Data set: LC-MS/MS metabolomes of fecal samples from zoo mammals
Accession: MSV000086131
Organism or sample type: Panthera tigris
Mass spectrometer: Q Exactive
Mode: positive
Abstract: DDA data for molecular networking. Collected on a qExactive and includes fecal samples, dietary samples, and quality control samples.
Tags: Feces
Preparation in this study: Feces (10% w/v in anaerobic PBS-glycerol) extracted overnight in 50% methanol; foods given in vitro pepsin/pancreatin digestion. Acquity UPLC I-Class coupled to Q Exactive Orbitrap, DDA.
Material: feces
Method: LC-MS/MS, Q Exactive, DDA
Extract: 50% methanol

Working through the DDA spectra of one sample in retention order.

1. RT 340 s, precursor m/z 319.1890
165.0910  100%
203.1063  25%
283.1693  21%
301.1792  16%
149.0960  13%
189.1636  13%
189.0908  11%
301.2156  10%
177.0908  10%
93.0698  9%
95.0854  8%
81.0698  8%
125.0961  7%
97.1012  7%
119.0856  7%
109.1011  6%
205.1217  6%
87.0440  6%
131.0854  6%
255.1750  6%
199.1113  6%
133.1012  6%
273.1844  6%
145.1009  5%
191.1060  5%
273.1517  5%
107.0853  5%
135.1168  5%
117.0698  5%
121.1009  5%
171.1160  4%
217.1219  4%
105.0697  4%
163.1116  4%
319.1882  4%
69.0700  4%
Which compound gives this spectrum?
Composition C19H27O4+; not identified further.
Assigned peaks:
  m/z 319.1882 C19H27O4+ (precursor)
  m/z 301.1792 C19H25O3+ (loss of H2O)
  m/z 283.1693 C19H23O2+ (loss of 2 H2O)
  m/z 273.1844 C18H25O2+ (loss of CH2O2)
  m/z 255.1750 C18H23O+ (loss of CH2O2 + H2O)
  m/z 217.1219 C14H17O2+ (loss of C5H10O2)
  m/z 205.1217 C13H17O2+ (loss of C6H10O2)
  m/z 203.1063 C13H15O2+ (loss of C6H12O2)
  m/z 199.1113 C14H15O+ (loss of C5H12O3)
  m/z 191.1060 C12H15O2+ (loss of C7H12O2)
  m/z 189.1636 C14H21+ (loss of C5H6O4)
  m/z 189.0908 C12H13O2+ (loss of C7H14O2)
  m/z 177.0908 C11H13O2+ (loss of C8H14O2)
  m/z 171.1160 C13H15+ (loss of C6H12O4)
  m/z 165.0910 C10H13O2+ (loss of C9H14O2)
  m/z 163.1116 C11H15O+ (loss of C8H12O3)
  m/z 149.0960 C10H13O+ (loss of C9H14O3)
  m/z 145.1009 C11H13+ (loss of C8H14O4)
  m/z 135.1168 C10H15+ (loss of C9H12O4)
  m/z 133.1012 C10H13+ (loss of C9H14O4)
  m/z 131.0854 C10H11+ (loss of C9H16O4)
  m/z 125.0961 C8H13O+ (loss of C11H14O3)
  m/z 121.1009 C9H13+ (loss of C10H14O4)
  m/z 119.0856 C9H11+
  m/z 117.0698 C9H9+
  m/z 109.1011 C8H13+
  m/z 107.0853 C8H11+
  m/z 105.0697 C8H9+
  m/z 97.1012 C7H13+
  m/z 95.0854 C7H11+
  m/z 93.0698 C7H9+
  m/z 87.0440 C4H7O2+
  m/z 81.0698 C6H9+
  m/z 69.0700 C5H9+

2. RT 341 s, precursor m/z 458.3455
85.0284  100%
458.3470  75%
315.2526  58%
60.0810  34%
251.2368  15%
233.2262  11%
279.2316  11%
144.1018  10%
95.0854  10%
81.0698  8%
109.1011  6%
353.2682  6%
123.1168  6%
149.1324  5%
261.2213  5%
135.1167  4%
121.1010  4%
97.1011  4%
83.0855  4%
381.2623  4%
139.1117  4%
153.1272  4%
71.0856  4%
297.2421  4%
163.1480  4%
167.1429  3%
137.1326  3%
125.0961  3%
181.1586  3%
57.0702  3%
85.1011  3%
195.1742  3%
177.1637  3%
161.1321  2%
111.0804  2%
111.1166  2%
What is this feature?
Lipid: CAR 18:1;O2 (C25H47NO6, [M+H]+).
Assigned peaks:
  m/z 458.3470 C25H48NO6+ (precursor)
  m/z 353.2682 C21H37O4+ (loss of C4H11NO2)
  m/z 315.2526 C18H35O4+ (loss of C7H13NO2)
  m/z 279.2316 C18H31O2+ (loss of C7H17NO4)
  m/z 251.2368 C17H31O+
  m/z 233.2262 C17H29+
  m/z 149.1324 C11H17+
  m/z 144.1018 C7H14NO2+
  m/z 135.1167 C10H15+
  m/z 123.1168 C9H15+
  m/z 121.1010 C9H13+
  m/z 109.1011 C8H13+
  m/z 97.1011 C7H13+
  m/z 95.0854 C7H11+
  m/z 85.0284 C4H5O2+
  m/z 81.0698 C6H9+
  m/z 60.0810 C3H10N+

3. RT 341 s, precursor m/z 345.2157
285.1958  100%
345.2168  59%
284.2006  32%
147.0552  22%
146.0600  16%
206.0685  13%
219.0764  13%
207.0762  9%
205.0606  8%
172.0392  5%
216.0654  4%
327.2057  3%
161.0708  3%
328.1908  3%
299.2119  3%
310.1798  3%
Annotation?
Ion C20H29N2O3+, likely [M+H]+ of C20H28N2O3; structure open.
Assigned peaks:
  m/z 345.2168 C20H29N2O3+ (precursor)
  m/z 285.1958 C18H25N2O+ (loss of C2H4O2)
  m/z 284.2006 C19H26NO+ (loss of CH3NO2)
  m/z 219.0764 C11H11N2O3+ (loss of C9H18)
  m/z 207.0762 C10H11N2O3+ (loss of C10H18)
  m/z 206.0685 C10H10N2O3+•
  m/z 205.0606 C10H9N2O3+ (loss of C10H20)
  m/z 172.0392 C10H6NO2+ (loss of C10H23NO)
  m/z 147.0552 C8H7N2O+ (loss of C12H22O2)
  m/z 146.0600 C9H8NO+ (loss of C11H21NO2)

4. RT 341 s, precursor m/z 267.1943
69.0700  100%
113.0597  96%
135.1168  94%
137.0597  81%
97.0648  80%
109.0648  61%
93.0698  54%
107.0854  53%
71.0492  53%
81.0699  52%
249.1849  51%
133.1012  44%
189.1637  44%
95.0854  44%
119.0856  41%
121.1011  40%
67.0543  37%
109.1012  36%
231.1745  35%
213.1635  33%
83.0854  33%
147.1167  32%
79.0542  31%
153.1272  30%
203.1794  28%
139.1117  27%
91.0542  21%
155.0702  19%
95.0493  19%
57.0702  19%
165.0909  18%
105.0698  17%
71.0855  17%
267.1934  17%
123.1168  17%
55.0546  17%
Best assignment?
Composition C16H27O3+; not identified further.
Assigned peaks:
  m/z 267.1934 C16H27O3+ (precursor)
  m/z 249.1849 C16H25O2+ (loss of H2O)
  m/z 231.1745 C16H23O+ (loss of 2 H2O)
  m/z 213.1635 C16H21+ (loss of 3 H2O)
  m/z 203.1794 C15H23+ (loss of CH2O2 + H2O)
  m/z 189.1637 C14H21+ (loss of C2H6O3)
  m/z 165.0909 C10H13O2+ (loss of C6H14O)
  m/z 155.0702 C8H11O3+ (loss of C8H16)
  m/z 153.1272 C10H17O+ (loss of C6H10O2)
  m/z 147.1167 C11H15+ (loss of C5H12O3)
  m/z 139.1117 C9H15O+ (loss of C7H12O2)
  m/z 137.0597 C8H9O2+ (loss of C8H18O)
  m/z 135.1168 C10H15+ (loss of C6H12O3)
  m/z 133.1012 C10H13+ (loss of C6H14O3)
  m/z 123.1168 C9H15+ (loss of C7H12O3)
  m/z 121.1011 C9H13+ (loss of C7H14O3)
  m/z 119.0856 C9H11+ (loss of C7H16O3)
  m/z 113.0597 C6H9O2+ (loss of C10H18O)
  m/z 109.1012 C8H13+ (loss of C8H14O3)
  m/z 109.0648 C7H9O+ (loss of C9H18O2)
  m/z 107.0854 C8H11+ (loss of C8H16O3)
  m/z 105.0698 C8H9+ (loss of C8H18O3)
  m/z 97.0648 C6H9O+ (loss of C10H18O2)
  m/z 95.0854 C7H11+ (loss of C9H16O3)
  m/z 95.0493 C6H7O+ (loss of C10H20O2)
  m/z 93.0698 C7H9+ (loss of C9H18O3)
  m/z 91.0542 C7H7+ (loss of C9H20O3)
  m/z 83.0854 C6H11+ (loss of C10H16O3)
  m/z 81.0699 C6H9+ (loss of C10H18O3)
  m/z 79.0542 C6H7+ (loss of C10H20O3)
  m/z 71.0855 C5H11+ (loss of C11H16O3)
  m/z 71.0492 C4H7O+ (loss of C12H20O2)
  m/z 69.0700 C5H9+ (loss of C11H18O3)
  m/z 67.0543 C5H7+
  m/z 57.0702 C4H9+
  m/z 55.0546 C4H7+

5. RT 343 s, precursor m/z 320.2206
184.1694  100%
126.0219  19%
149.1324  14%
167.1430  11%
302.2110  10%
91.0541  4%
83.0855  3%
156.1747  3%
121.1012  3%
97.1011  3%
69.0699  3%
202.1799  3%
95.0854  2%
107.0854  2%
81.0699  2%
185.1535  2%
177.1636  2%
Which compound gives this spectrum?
Ion C19H30NO3+, likely [M+H]+ of C19H29NO3; structure open.
Assigned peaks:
  m/z 302.2110 C19H28NO2+ (loss of H2O)
  m/z 184.1694 C11H22NO+ (loss of C8H8O2)
  m/z 167.1430 C11H19O+ (loss of C8H11NO2)
  m/z 149.1324 C11H17+ (loss of C8H13NO3)
Possible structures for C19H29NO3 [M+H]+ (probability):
  11-[(2-phenylacetyl)amino]undecanoic acid, O=C(O)CCCCCCCCCCNC(=O)Cc1ccccc1 (0.36)
  not listed (0.64)

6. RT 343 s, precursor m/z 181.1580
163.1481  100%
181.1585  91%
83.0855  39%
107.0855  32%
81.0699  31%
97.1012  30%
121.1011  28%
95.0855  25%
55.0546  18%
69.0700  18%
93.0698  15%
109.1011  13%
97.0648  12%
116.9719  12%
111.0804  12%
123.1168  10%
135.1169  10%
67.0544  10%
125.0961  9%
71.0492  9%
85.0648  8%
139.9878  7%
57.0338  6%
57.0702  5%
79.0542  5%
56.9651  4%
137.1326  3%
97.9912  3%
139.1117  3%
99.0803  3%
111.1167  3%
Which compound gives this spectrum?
Composition C12H21O+; not identified further.
Assigned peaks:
  m/z 181.1585 C12H21O+ (precursor)
  m/z 163.1481 C12H19+ (loss of H2O)
  m/z 135.1169 C10H15+ (loss of C2H6O)
  m/z 125.0961 C8H13O+ (loss of C4H8)
  m/z 123.1168 C9H15+ (loss of C3H6O)
  m/z 121.1011 C9H13+ (loss of C3H8O)
  m/z 111.0804 C7H11O+ (loss of C5H10)
  m/z 109.1011 C8H13+ (loss of C4H8O)
  m/z 107.0855 C8H11+ (loss of C4H10O)
  m/z 97.1012 C7H13+ (loss of C5H8O)
  m/z 97.0648 C6H9O+ (loss of C6H12)
  m/z 95.0855 C7H11+ (loss of C5H10O)
  m/z 93.0698 C7H9+ (loss of C5H12O)
  m/z 85.0648 C5H9O+ (loss of C7H12)
  m/z 83.0855 C6H11+ (loss of C6H10O)
  m/z 81.0699 C6H9+ (loss of C6H12O)
  m/z 79.0542 C6H7+ (loss of C6H14O)
  m/z 71.0492 C4H7O+ (loss of C8H14)
  m/z 69.0700 C5H9+ (loss of C7H12O)
  m/z 67.0544 C5H7+ (loss of C7H14O)
  m/z 57.0702 C4H9+ (loss of C8H12O)
  m/z 57.0338 C3H5O+ (loss of C9H16)
  m/z 55.0546 C4H7+ (loss of C8H14O)

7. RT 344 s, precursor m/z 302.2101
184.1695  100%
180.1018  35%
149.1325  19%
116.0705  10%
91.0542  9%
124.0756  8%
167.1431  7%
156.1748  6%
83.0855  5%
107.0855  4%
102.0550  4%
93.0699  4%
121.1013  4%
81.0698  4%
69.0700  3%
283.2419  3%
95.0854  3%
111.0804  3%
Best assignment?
Composition C19H28NO2+; not identified further.
Assigned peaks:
  m/z 184.1695 C11H22NO+ (loss of C8H6O)
  m/z 180.1018 C10H14NO2+ (loss of C9H14)
  m/z 167.1431 C11H19O+ (loss of C8H9NO)
  m/z 156.1748 C10H22N+ (loss of C9H6O2)
  m/z 149.1325 C11H17+ (loss of C8H11NO2)
  m/z 124.0756 C7H10NO+ (loss of C12H18O)
  m/z 116.0705 C5H10NO2+ (loss of C14H18)
  m/z 107.0855 C8H11+ (loss of C11H17NO2)
  m/z 102.0550 C4H8NO2+
  m/z 91.0542 C7H7+
  m/z 83.0855 C6H11+

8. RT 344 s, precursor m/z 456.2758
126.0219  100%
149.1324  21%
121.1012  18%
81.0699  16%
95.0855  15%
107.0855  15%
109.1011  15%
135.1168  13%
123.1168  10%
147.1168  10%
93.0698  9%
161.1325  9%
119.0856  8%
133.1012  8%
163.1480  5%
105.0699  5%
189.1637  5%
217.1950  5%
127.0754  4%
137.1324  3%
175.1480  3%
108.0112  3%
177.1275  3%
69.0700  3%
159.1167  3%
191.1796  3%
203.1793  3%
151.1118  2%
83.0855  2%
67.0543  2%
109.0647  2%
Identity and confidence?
Composition C24H42NO5S+; not identified further.
Assigned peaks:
  m/z 217.1950 C16H25+
  m/z 189.1637 C14H21+
  m/z 163.1480 C12H19+
  m/z 161.1325 C12H17+
  m/z 149.1324 C11H17+
  m/z 147.1168 C11H15+
  m/z 135.1168 C10H15+
  m/z 133.1012 C10H13+
  m/z 126.0219 C2H8NO3S+
  m/z 123.1168 C9H15+
  m/z 121.1012 C9H13+
  m/z 119.0856 C9H11+
  m/z 109.1011 C8H13+
  m/z 107.0855 C8H11+
  m/z 105.0699 C8H9+
  m/z 95.0855 C7H11+
  m/z 93.0698 C7H9+
  m/z 81.0699 C6H9+

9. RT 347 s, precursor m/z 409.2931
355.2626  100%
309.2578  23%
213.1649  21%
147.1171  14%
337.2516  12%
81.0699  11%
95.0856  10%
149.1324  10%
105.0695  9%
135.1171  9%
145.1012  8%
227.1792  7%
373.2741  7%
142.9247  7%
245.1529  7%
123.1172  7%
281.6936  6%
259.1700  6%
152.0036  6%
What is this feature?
Ion C24H41O5+, likely [M+H]+ of C24H40O5; structure open. Likely class: Steroids and steroid derivatives.
Assigned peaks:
  m/z 373.2741 C24H37O3+ (loss of 2 H2O)
  m/z 355.2626 C24H35O2+ (loss of 3 H2O)
  m/z 337.2516 C24H33O+ (loss of H8O4)
  m/z 309.2578 C23H33+ (loss of CH8O5)
  m/z 149.1324 C11H17+
  m/z 147.1171 C11H15+
  m/z 145.1012 C11H13+
  m/z 135.1171 C10H15+
  m/z 123.1172 C9H15+
  m/z 105.0695 C8H9+
  m/z 95.0856 C7H11+
  m/z 81.0699 C6H9+
Possible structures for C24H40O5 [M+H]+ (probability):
  Muricholic acid, CC(CCC(=O)O)C1CCC2C3C(O)C(O)C4CC(O)CCC4(C)C3CCC12C (0.13)
  CC(CCC(=O)O)C1CCC2C3C(O)CC4CC(O)CCC4(C)C3C(O)CC12C (0.04)
  3alpha,11beta,12beta-Trihydroxy-5beta-cholan-24-oic Acid, CC(CCC(=O)O)C1CCC2C3CCC4CC(O)CCC4(C)C3C(O)C(O)C12C (0.04)
  CC(CCC(=O)O)C1CC(O)C2C3CCC4CC(O)CCC4(C)C3C(O)CC12C (0.03)
  not listed (0.76)

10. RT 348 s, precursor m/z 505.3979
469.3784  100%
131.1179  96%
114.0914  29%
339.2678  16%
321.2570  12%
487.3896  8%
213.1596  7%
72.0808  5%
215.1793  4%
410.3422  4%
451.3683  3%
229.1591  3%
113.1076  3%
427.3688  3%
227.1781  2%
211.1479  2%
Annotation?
Level 3: related to the [M+H]+ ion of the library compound, CC(CCC(=O)OC1CCNCC1)C1CCC2C3CC(O)C4CC(O)CCC4(C)C3CCC12C, with +CH3N (+29.0265 Da). That gives C30H52N2O4 ([M+H]+). The formula is firmer than the structure.
Assigned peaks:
  m/z 487.3896 C30H51N2O3+ (loss of H2O)
  m/z 469.3784 C30H49N2O2+ (loss of 2 H2O)
  m/z 213.1596 C11H21N2O2+
  m/z 131.1179 C6H15N2O+
  m/z 113.1076 C6H13N2+

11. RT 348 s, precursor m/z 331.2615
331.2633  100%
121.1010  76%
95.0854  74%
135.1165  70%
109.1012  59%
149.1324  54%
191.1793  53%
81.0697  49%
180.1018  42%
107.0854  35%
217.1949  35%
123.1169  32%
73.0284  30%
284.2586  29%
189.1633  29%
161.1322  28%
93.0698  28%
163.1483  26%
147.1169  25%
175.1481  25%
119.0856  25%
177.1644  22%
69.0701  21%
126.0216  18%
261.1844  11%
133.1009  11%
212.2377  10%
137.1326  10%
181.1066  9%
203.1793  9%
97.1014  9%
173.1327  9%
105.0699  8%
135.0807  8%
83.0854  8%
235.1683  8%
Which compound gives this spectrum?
Composition C22H35O2+; not identified further.
Assigned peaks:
  m/z 331.2633 C22H35O2+ (precursor)
  m/z 261.1844 C17H25O2+ (loss of C5H10)
  m/z 235.1683 C15H23O2+ (loss of C7H12)
  m/z 217.1949 C16H25+ (loss of C6H10O2)
  m/z 203.1793 C15H23+ (loss of C7H12O2)
  m/z 191.1793 C14H23+ (loss of C8H12O2)
  m/z 189.1633 C14H21+ (loss of C8H14O2)
  m/z 177.1644 C13H21+ (loss of C9H14O2)
  m/z 175.1481 C13H19+ (loss of C9H16O2)
  m/z 173.1327 C13H17+ (loss of C9H18O2)
  m/z 163.1483 C12H19+ (loss of C10H16O2)
  m/z 161.1322 C12H17+ (loss of C10H18O2)
  m/z 149.1324 C11H17+ (loss of C11H18O2)
  m/z 147.1169 C11H15+ (loss of C11H20O2)
  m/z 137.1326 C10H17+ (loss of C12H18O2)
  m/z 135.1165 C10H15+ (loss of C12H20O2)
  m/z 135.0807 C9H11O+ (loss of C13H24O)
  m/z 133.1009 C10H13+ (loss of C12H22O2)
  m/z 123.1169 C9H15+
  m/z 121.1010 C9H13+
  m/z 119.0856 C9H11+
  m/z 109.1012 C8H13+
  m/z 107.0854 C8H11+
  m/z 105.0699 C8H9+
  m/z 97.1014 C7H13+
  m/z 95.0854 C7H11+
  m/z 93.0698 C7H9+
  m/z 83.0854 C6H11+
  m/z 81.0697 C6H9+
  m/z 73.0284 C3H5O2+
  m/z 69.0701 C5H9+

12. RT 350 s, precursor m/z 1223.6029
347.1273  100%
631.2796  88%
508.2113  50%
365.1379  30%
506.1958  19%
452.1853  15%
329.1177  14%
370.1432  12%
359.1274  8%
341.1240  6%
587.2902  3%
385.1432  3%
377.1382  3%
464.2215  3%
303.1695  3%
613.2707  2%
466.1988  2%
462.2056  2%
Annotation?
No confident match or formula.
